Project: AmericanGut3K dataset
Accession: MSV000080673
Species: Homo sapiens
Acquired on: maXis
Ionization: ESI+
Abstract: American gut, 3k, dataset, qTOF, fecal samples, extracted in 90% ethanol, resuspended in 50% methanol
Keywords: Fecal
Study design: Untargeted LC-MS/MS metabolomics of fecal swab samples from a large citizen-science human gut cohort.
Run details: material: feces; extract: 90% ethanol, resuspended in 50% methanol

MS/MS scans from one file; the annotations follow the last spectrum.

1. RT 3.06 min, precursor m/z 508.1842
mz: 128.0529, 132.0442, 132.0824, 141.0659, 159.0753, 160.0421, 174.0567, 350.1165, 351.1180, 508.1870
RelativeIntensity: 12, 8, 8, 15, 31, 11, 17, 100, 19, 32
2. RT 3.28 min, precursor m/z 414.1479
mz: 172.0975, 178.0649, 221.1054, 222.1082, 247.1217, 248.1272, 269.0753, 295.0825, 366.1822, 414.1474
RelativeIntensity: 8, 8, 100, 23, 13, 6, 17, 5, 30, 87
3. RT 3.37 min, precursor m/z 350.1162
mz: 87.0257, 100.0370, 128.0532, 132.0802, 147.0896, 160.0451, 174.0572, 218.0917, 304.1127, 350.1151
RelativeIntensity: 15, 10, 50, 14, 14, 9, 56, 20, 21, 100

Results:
1 (508.1842): C22H30N5O7S+; most likely C22H29N5O7S as [M+H]+. No structure assigned. Class: Carboxylic acids and derivatives.
Chance of each structure for C22H29N5O7S [M+H]+: CC1(C)SC(CNC(=O)C(NC(=O)N2CCN(CCO)C(=O)C2=O)c2ccccc2)NC1C(=O)O (in silico) (0.11); something else (0.89)
Peaks: m/z 128.0529 C6H10NS+; m/z 132.0442 C8H6NO+; m/z 141.0659 C6H9N2O2+; m/z 159.0753 C6H11N2O3+; m/z 160.0421 C6H10NO2S+; m/z 350.1165 C16H20N3O4S+; m/z 508.1870 precursor
2 (414.1479): C21H24N3O4S+; most likely C21H23N3O4S as [M+H]+. No structure assigned.
Chance of each structure for C21H23N3O4S [M+H]+: O=C(O)COCCN1CCN(C2=Nc3ccccc3S(=O)c3ccccc32)CC1 (in silico) (0.20); something else (0.80)
Peaks: m/z 172.0975 C8H14NO3+; m/z 221.1054 C12H15NO3+•; m/z 247.1217 C17H15N2+; m/z 269.0753 C15H13N2OS+; m/z 366.1822 C21H24N3O3+; m/z 414.1474 precursor
3 (350.1162): Tentative composition C16H20N3O4S+. Possibly formed in the source. Estimated probability 0.77.
Peaks: m/z 87.0257 C4H7S+; m/z 128.0532 C6H10NS+; m/z 132.0802 C9H10N+; m/z 174.0572 C7H12NO2S+; m/z 218.0917 C11H12N3O2+; m/z 304.1127 C15H18N3O2S+; m/z 350.1151 precursor
